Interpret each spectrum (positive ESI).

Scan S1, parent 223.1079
223.1082 / 100 "C11H15N2O3+ precursor";
206.0805 / 4 "C11H12NO3+ (loss of NH3)";
205.1351 / 7;
205.0975 / 55 "C11H13N2O2+ (loss of H2O)";
191.0818 / 5 "C10H11N2O2+ (loss of CH4O)";
179.1182 / 2 "C10H15N2O+ (loss of CO2)";
179.0816 / 6 "C9H11N2O2+ (loss of C2H4O)";
178.0861 / 3 "C10H12NO2+ (loss of CH3NO)";
177.1028 / 10 "C10H13N2O+ (loss of CH2O2)";
177.0542 / 4 "C10H9O3+ (loss of CH6N2)";
164.9208 / 4;
164.1072 / 2 "C10H14NO+ (loss of CHNO2)";
164.0707 / 4 "C9H10NO2+ (loss of C2H5NO)";
163.1111 / 3;
163.0870 / 10 "C9H11N2O+ (loss of C2H4O2)";
151.0866 / 3 "C8H11N2O+ (loss of C3H4O2)";
149.0960 / 2 "C10H13O+ (loss of CH2N2O2)";
149.0235 / 17 "C8H5O3+ (loss of C3H10N2)";
145.1011 / 2;
136.0757 / 8 "C8H10NO+ (loss of C3H5NO2)";
122.0600 / 3 "C7H8NO+ (loss of C4H7NO2)";
120.0809 / 3 "C8H10N+ (loss of C3H5NO3)";
107.0856 / 2 "C8H11+ (loss of C3H4N2O3)"
Annotation: Composition C11H15N2O3+; not identified further. Confidence 1.00. It comes off at 1.4 min.

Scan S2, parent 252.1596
252.1600 / 100 "C14H22NO3+ precursor";
235.1100 / 2;
234.1850 / 1;
234.1489 / 4 "C14H20NO2+ (loss of H2O)";
234.1328 / 1;
234.1113 / 3;
229.0025 / 1;
224.1400 / 1 "C13H20O3+•";
216.1389 / 1 "C14H18NO+ (loss of 2 H2O)";
216.1027 / 1;
210.1236 / 1;
208.1707 / 1 "C13H22NO+ (loss of CO2)";
207.1138 / 2;
206.1539 / 1 "C13H20NO+ (loss of CH2O2)";
206.1176 / 1 "C12H16NO2+ (loss of C2H6O)";
193.0974 / 2;
192.1016 / 1 "C11H14NO2+ (loss of C3H8O)";
179.1173 / 1;
179.0817 / 1;
178.1228 / 1 "C11H16NO+ (loss of C3H6O2)";
178.0859 / 2 "C10H12NO2+ (loss of C4H10O)";
176.0715 / 1;
164.1439 / 1 "C11H18N+ (loss of C3H4O3)";
164.1073 / 1 "C10H14NO+ (loss of C4H8O2)";
162.1279 / 1 "C11H16N+ (loss of C3H6O3)";
152.0708 / 1 "C8H10NO2+ (loss of C6H12O)";
150.0912 / 1 "C9H12NO+ (loss of C5H10O2)";
148.0757 / 1 "C9H10NO+ (loss of C5H12O2)";
146.0603 / 1;
139.0976 / 1;
138.1277 / 1 "C9H16N+ (loss of C5H6O3)";
136.1121 / 1 "C9H14N+ (loss of C5H8O3)";
124.0758 / 1 "C7H10NO+ (loss of C7H12O2)";
122.0604 / 1 "C7H8NO+ (loss of C7H14O2)";
111.0442 / 1 "C6H7O2+ (loss of C8H15NO)";
97.0650 / 1 "C6H9O+ (loss of C8H13NO2)"
Annotation: Composition C14H22NO3+; not identified further. Confidence 0.97. It comes off at 1.4 min.

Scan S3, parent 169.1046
169.1051 / 100 "C10H17S+ precursor";
146.0298 / 4;
137.0347 / 2;
135.1170 / 5 "C10H15+ (loss of H2S)";
128.0194 / 6;
127.0579 / 16 "C7H11S+ (loss of C3H6)";
124.0759 / 2;
115.0577 / 4 "C6H11S+ (loss of C4H6)";
113.0420 / 4 "C6H9S+ (loss of C4H8)";
109.0648 / 3;
107.0857 / 4 "C8H11+ (loss of C2H6S)";
101.0421 / 53 "C5H9S+ (loss of C5H8)";
93.0700 / 6 "C7H9+ (loss of C3H8S)";
87.0265 / 25 "C4H7S+ (loss of C6H10)";
81.0701 / 3 "C6H9+ (loss of C4H8S)";
79.0545 / 3 "C6H7+ (loss of C4H10S)"
Annotation: Composition C10H17S+; not identified further. Confidence 1.00. It comes off at 1.4 min.

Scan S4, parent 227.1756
227.1752 / 53 "C12H23N2O2+ precursor";
209.1650 / 31 "C12H21N2O+ (loss of H2O)";
100.1122 / 100 "C6H14N+ (loss of C6H9NO2)";
83.0858 / 5 "C6H11+ (loss of C6H12N2O2)"
Annotation: Composition C12H23N2O2+; not identified further. Confidence 1.00. It comes off at 1.4 min.

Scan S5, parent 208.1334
208.1334 / 100 "C12H18NO2+ precursor";
195.0760 / 4;
193.0957 / 4;
191.0814 / 3;
190.1588 / 1;
190.1222 / 7 "C12H16NO+ (loss of H2O)";
190.0848 / 7;
180.1015 / 2 "C10H14NO2+ (loss of C2H4)";
177.0659 / 2;
176.1075 / 1 "C11H14NO+ (loss of CH4O)";
173.0815 / 1;
166.0861 / 1 "C9H12NO2+ (loss of C3H6)";
166.0719 / 1;
164.1270 / 1;
164.1068 / 2 "C10H14NO+ (loss of C2H4O)";
163.0861 / 1;
162.0913 / 4 "C10H12NO+ (loss of C2H6O)";
150.1276 / 1 "C10H16N+ (loss of C2H2O2)";
150.0911 / 1 "C9H12NO+ (loss of C3H6O)";
149.0712 / 2;
149.0598 / 4 "C9H9O2+ (loss of C3H9N)";
148.1120 / 2 "C10H14N+ (loss of C2H4O2)";
148.0752 / 1 "C9H10NO+ (loss of C3H8O)";
147.0632 / 2;
146.0963 / 1 "C10H12N+ (loss of C2H6O2)";
145.1010 / 2 "C11H13+ (loss of CH5NO2)";
138.1277 / 3 "C9H16N+ (loss of C3H2O2)";
134.0965 / 2 "C9H12N+ (loss of C3H6O2)";
131.0493 / 12 "C9H7O+ (loss of C3H11NO)";
113.0597 / 1 "C6H9O2+ (loss of C6H9N)";
107.0491 / 4 "C7H7O+ (loss of C5H11NO)";
103.0542 / 6 "C8H7+ (loss of C4H11NO2)";
99.0441 / 2 "C5H7O2+ (loss of C7H11N)";
91.0541 / 2 "C7H7+ (loss of C5H11NO2)";
85.0285 / 2 "C4H5O2+ (loss of C8H13N)";
79.0545 / 1 "C6H7+ (loss of C6H11NO2)"
Annotation: Composition C12H18NO2+; not identified further. Confidence 1.00. It comes off at 1.4 min.

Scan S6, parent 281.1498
281.1505 / 100 "C14H21N2O4+ precursor";
264.1256 / 2;
263.1391 / 27 "C14H19N2O3+ (loss of H2O)";
263.1040 / 2;
245.1289 / 22 "C14H17N2O2+ (loss of 2 H2O)";
165.1135 / 1;
134.0966 / 5 "C9H12N+ (loss of C5H9NO4)";
123.0797 / 2 "C8H11O+ (loss of C6H10N2O3)";
122.0715 / 3
Annotation: Composition C14H21N2O4+; not identified further. Confidence 1.00. It comes off at 1.5 min.

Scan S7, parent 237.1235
237.1243 / 100 "C12H17N2O3+ precursor";
220.0965 / 5 "C12H14NO3+ (loss of NH3)";
219.1497 / 3;
219.1128 / 18 "C12H15N2O2+ (loss of H2O)";
219.0767 / 2;
205.0973 / 2 "C11H13N2O2+ (loss of CH4O)";
202.0863 / 2 "C12H12NO2+ (loss of H2O + NH3)";
201.1027 / 2 "C12H13N2O+ (loss of 2 H2O)";
195.1130 / 2 "C10H15N2O2+ (loss of C2H2O)";
193.1332 / 2 "C11H17N2O+ (loss of CO2)";
193.0977 / 2 "C10H13N2O2+ (loss of C2H4O)";
192.1017 / 4 "C11H14NO2+ (loss of CH3NO)";
192.0652 / 1 "C10H10NO3+ (loss of C2H7N)";
191.1190 / 4 "C11H15N2O+ (loss of CH2O2)";
178.0861 / 2 "C10H12NO2+ (loss of C2H5NO)";
177.1022 / 4 "C10H13N2O+ (loss of C2H4O2)";
176.1068 / 1 "C11H14NO+ (loss of CH3NO2)";
175.1240 / 3 "C11H15N2+ (loss of CH2O3)";
174.0915 / 1 "C11H12NO+ (loss of CH5NO2)";
164.0943 / 2;
164.0706 / 2 "C9H10NO2+ (loss of C3H7NO)";
163.0870 / 1 "C9H11N2O+ (loss of C3H6O2)";
159.0807 / 1 "C11H11O+ (loss of CH6N2O2)";
151.0868 / 1 "C8H11N2O+ (loss of C4H6O2)";
150.0917 / 1 "C9H12NO+ (loss of C3H5NO2)";
146.0606 / 2 "C9H8NO+ (loss of C3H9NO2)";
140.0709 / 1 "C7H10NO2+ (loss of C5H7NO)";
138.1027 / 2;
138.0549 / 2 "C7H8NO2+ (loss of C5H9NO)";
136.0758 / 2 "C8H10NO+ (loss of C4H7NO2)";
135.0809 / 1 "C9H11O+ (loss of C3H6N2O2)";
131.0854 / 1 "C10H11+ (loss of C2H6N2O3)";
127.0751 / 1 "C7H11O2+ (loss of C5H6N2O)";
121.0759 / 2 "C7H9N2+ (loss of C5H8O3)";
120.0809 / 6 "C8H10N+ (loss of C4H7NO3)";
93.0701 / 1 "C7H9+ (loss of C5H8N2O3)"
Annotation: Composition C12H17N2O3+; not identified further. Confidence 1.00. It comes off at 1.5 min.

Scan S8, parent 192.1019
192.1019 / 100 "C11H14NO2+ precursor";
179.0558 / 1;
177.0786 / 15 "C10H11NO2+•";
174.1274 / 1;
174.0908 / 2 "C11H12NO+ (loss of H2O)";
164.1069 / 1 "C10H14NO+ (loss of CO)";
160.0876 / 1;
146.0959 / 1 "C10H12N+ (loss of CH2O2)";
133.0650 / 1 "C9H9O+ (loss of C2H5NO)";
128.0191 / 1
Annotation: Composition C11H14NO2+; not identified further. Confidence 0.99. It comes off at 1.5 min.

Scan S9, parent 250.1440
250.1446 / 100 "C14H20NO3+ precursor";
233.1338 / 2;
233.0930 / 2;
232.1719 / 1;
232.1519 / 1;
232.1330 / 6 "C14H18NO2+ (loss of H2O)";
232.1147 / 1;
232.0941 / 3;
214.1233 / 1 "C14H16NO+ (loss of 2 H2O)";
206.1171 / 1 "C12H16NO2+ (loss of C2H4O)";
205.1328 / 1;
205.0977 / 1;
204.1389 / 1 "C13H18NO+ (loss of CH2O2)";
204.1028 / 2 "C12H14NO2+ (loss of C2H6O)";
196.0602 / 1;
191.0816 / 1;
190.1219 / 2 "C12H16NO+ (loss of C2H4O2)";
190.0858 / 1 "C11H12NO2+ (loss of C3H8O)";
188.1267 / 3;
188.0918 / 1;
186.1276 / 1 "C13H16N+ (loss of CH2O2 + H2O)";
176.1068 / 2 "C11H14NO+ (loss of C3H6O2)";
168.0657 / 1 "C8H10NO3+ (loss of C6H10)";
162.0915 / 1 "C10H12NO+ (loss of C4H8O2)";
159.1010 / 1 "C8H15O3+ (loss of C6H5N)";
156.0654 / 1 "C7H10NO3+ (loss of C7H10)";
154.0863 / 1 "C8H12NO2+ (loss of C6H8O)";
150.0914 / 1 "C9H12NO+ (loss of C5H8O2)";
136.0759 / 1 "C8H10NO+ (loss of C6H10O2)";
128.0790 / 2;
127.0755 / 2 "C7H11O2+ (loss of C7H9NO)";
126.0553 / 1 "C6H8NO2+ (loss of C8H12O)";
124.0762 / 1 "C7H10NO+ (loss of C7H10O2)";
111.0441 / 3 "C6H7O2+ (loss of C8H13NO)";
109.0650 / 1 "C7H9O+ (loss of C7H11NO2)";
87.0554 / 4
Annotation: Composition C14H20NO3+; not identified further. Confidence 0.97. It comes off at 1.5 min.

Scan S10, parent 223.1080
223.1084 / 100 "C11H15N2O3+ precursor";
206.0815 / 3 "C11H12NO3+ (loss of NH3)";
205.1355 / 8;
205.0974 / 58 "C11H13N2O2+ (loss of H2O)";
191.0815 / 7 "C10H11N2O2+ (loss of CH4O)";
187.0872 / 4 "C11H11N2O+ (loss of 2 H2O)";
181.0977 / 3 "C9H13N2O2+ (loss of C2H2O)";
179.1170 / 3;
179.0819 / 8 "C9H11N2O2+ (loss of C2H4O)";
178.0863 / 5 "C10H12NO2+ (loss of CH3NO)";
177.1028 / 8 "C10H13N2O+ (loss of CH2O2)";
177.0544 / 3 "C10H9O3+ (loss of CH6N2)";
164.0713 / 4 "C9H10NO2+ (loss of C2H5NO)";
163.1106 / 3;
163.0869 / 7 "C9H11N2O+ (loss of C2H4O2)";
162.0917 / 2 "C10H12NO+ (loss of CH3NO2)";
161.1078 / 3 "C10H13N2+ (loss of CH2O3)";
161.0711 / 3 "C9H9N2O+ (loss of C2H6O2)";
149.0236 / 14 "C8H5O3+ (loss of C3H10N2)";
136.0760 / 5 "C8H10NO+ (loss of C3H5NO2)";
120.0809 / 6 "C8H10N+ (loss of C3H5NO3)";
107.0857 / 2 "C8H11+ (loss of C3H4N2O3)"
Annotation: Composition C11H15N2O3+; not identified further. Confidence 1.00. It comes off at 1.5 min.

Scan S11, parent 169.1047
169.1053 / 100 "C10H17S+ precursor";
151.0872 / 3;
146.0300 / 4;
135.1171 / 5 "C10H15+ (loss of H2S)";
128.0194 / 7;
127.0578 / 16 "C7H11S+ (loss of C3H6)";
125.1074 / 3;
124.0759 / 5;
115.0578 / 4 "C6H11S+ (loss of C4H6)";
113.0422 / 3 "C6H9S+ (loss of C4H8)";
110.0602 / 3;
109.1013 / 3 "C8H13+ (loss of C2H4S)";
109.0650 / 4;
107.0857 / 5 "C8H11+ (loss of C2H6S)";
101.0421 / 54 "C5H9S+ (loss of C5H8)";
100.1123 / 2;
93.0701 / 6 "C7H9+ (loss of C3H8S)";
87.0265 / 26 "C4H7S+ (loss of C6H10)";
81.0702 / 4 "C6H9+ (loss of C4H8S)";
79.0545 / 3 "C6H7+ (loss of C4H10S)"
Annotation: Composition C10H17S+; not identified further. Confidence 1.00. It comes off at 1.5 min.

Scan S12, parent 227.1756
227.1754 / 50 "C12H23N2O2+ precursor";
209.1651 / 33 "C12H21N2O+ (loss of H2O)";
100.1122 / 100 "C6H14N+ (loss of C6H9NO2)"
Annotation: Composition C12H23N2O2+; not identified further. Confidence 1.00. It comes off at 1.5 min.

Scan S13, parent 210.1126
210.1137 / 100 "C11H16NO3+ precursor";
195.0751 / 4;
193.1100 / 9 "C11H15NO2+•";
192.1020 / 43 "C11H14NO2+ (loss of H2O)";
167.0704 / 5 "C9H11O3+ (loss of C2H5N)";
165.0912 / 2 "C10H13O2+ (loss of CH3NO)";
151.0756 / 14 "C9H11O2+ (loss of C2H5NO)";
150.0676 / 3;
138.0675 / 2
Annotation: Ion C11H16NO3+, likely [M+H]+ of C11H15NO3; structure open. Confidence 0.86. It comes off at 1.5 min.

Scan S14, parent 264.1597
264.1599 / 100 "C15H22NO3+ precursor";
246.1490 / 2 "C15H20NO2+ (loss of H2O)";
246.1103 / 2;
236.1283 / 1 "C13H18NO3+ (loss of C2H4)";
229.0019 / 1;
222.1126 / 1 "C12H16NO3+ (loss of C3H6)";
219.1132 / 1;
218.1181 / 1 "C13H16NO2+ (loss of C2H6O)";
196.0970 / 11 "C10H14NO3+ (loss of C5H8)";
181.1465 / 2;
180.1386 / 2 "C11H18NO+ (loss of C4H4O2)";
150.1279 / 1 "C10H16N+ (loss of C5H6O3)";
82.0654 / 1 "C5H8N+ (loss of C10H14O3)"
Annotation: Composition C15H22NO3+; not identified further. Confidence 1.00. It comes off at 1.5 min.

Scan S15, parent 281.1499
281.1502 / 100 "C14H21N2O4+ precursor";
264.1275 / 1;
263.1390 / 26 "C14H19N2O3+ (loss of H2O)";
263.1039 / 2;
245.1289 / 23 "C14H17N2O2+ (loss of 2 H2O)";
235.1067 / 1;
221.1287 / 2 "C12H17N2O2+ (loss of C2H4O2)";
219.1494 / 1 "C13H19N2O+ (loss of CH2O3)";
193.1338 / 1 "C11H17N2O+ (loss of C3H4O3)";
175.1113 / 1 "C12H15O+ (loss of C2H6N2O3)";
163.0871 / 1 "C9H11N2O+ (loss of C5H10O3)";
161.0963 / 1 "C11H13O+ (loss of C3H8N2O3)";
136.0756 / 1 "C8H10NO+ (loss of C6H11NO3)";
123.0793 / 3;
122.0715 / 3
Annotation: Composition C14H21N2O4+; not identified further. Confidence 0.99. It comes off at 1.6 min.
Structure candidates for C14H20N2O4 [M+H]+, most likely first: NCCCC(NC(Cc1ccccc1)C(=O)O)C(=O)O 15%; 2,5-bis(propylamino)terephthalic acid, CCCNc1cc(C(=O)O)c(NCCC)cc1C(=O)O 9%; something else 76%

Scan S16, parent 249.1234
249.1242 / 100 "C13H17N2O3+ precursor";
232.1335 / 7;
231.1493 / 10;
231.1137 / 19 "C13H15N2O2+ (loss of H2O)";
213.1026 / 7 "C13H13N2O+ (loss of 2 H2O)";
205.1335 / 2 "C12H17N2O+ (loss of CO2)";
203.1187 / 3 "C12H15N2O+ (loss of CH2O2)";
202.0864 / 9 "C12H12NO2+ (loss of CH5NO)";
187.1232 / 36 "C12H15N2+ (loss of CH2O3)";
172.0996 / 7 "C11H12N2+•";
170.0962 / 2 "C12H12N+ (loss of CH5NO3)";
160.0760 / 2 "C10H10NO+ (loss of C3H7NO2)";
158.0967 / 9 "C11H12N+ (loss of C2H5NO3)";
144.0808 / 5 "C10H10N+ (loss of C3H7NO3)";
127.0755 / 29 "C7H11O2+ (loss of C6H6N2O)"
Annotation: Ion C13H17N2O3+, likely [M+H]+ of C13H16N2O3; structure open. Confidence 0.85. It comes off at 1.6 min.

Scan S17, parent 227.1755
227.1754 / 51 "C12H23N2O2+ precursor";
209.1651 / 36 "C12H21N2O+ (loss of H2O)";
100.1122 / 100 "C6H14N+ (loss of C6H9NO2)"
Annotation: Composition C12H23N2O2+; not identified further. Confidence 1.00. It comes off at 1.7 min.

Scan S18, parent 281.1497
281.1504 / 100 "C14H21N2O4+ precursor";
264.1251 / 2;
263.1389 / 23 "C14H19N2O3+ (loss of H2O)";
263.1050 / 1;
246.1124 / 1 "C14H16NO3+ (loss of H2O + NH3)";
245.1291 / 21 "C14H17N2O2+ (loss of 2 H2O)";
237.1241 / 1 "C12H17N2O3+ (loss of C2H4O)";
236.1281 / 1 "C13H18NO3+ (loss of CH3NO)";
219.1499 / 1 "C13H19N2O+ (loss of CH2O3)";
219.1152 / 1;
207.1134 / 1 "C11H15N2O2+ (loss of C3H6O2)";
203.1061 / 1 "C13H15O2+ (loss of CH6N2O2)";
193.1340 / 1 "C11H17N2O+ (loss of C3H4O3)";
176.1072 / 1 "C11H14NO+ (loss of C3H7NO3)";
161.0959 / 1 "C11H13O+ (loss of C3H8N2O3)";
136.0760 / 1 "C8H10NO+ (loss of C6H11NO3)";
124.0760 / 1 "C7H10NO+ (loss of C7H11NO3)";
123.0793 / 5;
122.0714 / 2;
95.0491 / 1 "C6H7O+ (loss of C8H14N2O3)"
Annotation: Composition C14H21N2O4+; not identified further. Confidence 1.00. It comes off at 1.7 min.

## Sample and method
Source given for the study: Ocean Environmental Samples
Acquired on: Q Exactive
Study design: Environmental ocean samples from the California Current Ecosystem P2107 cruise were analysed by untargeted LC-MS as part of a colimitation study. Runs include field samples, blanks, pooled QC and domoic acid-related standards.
Sample: method: Q Exactive
Study: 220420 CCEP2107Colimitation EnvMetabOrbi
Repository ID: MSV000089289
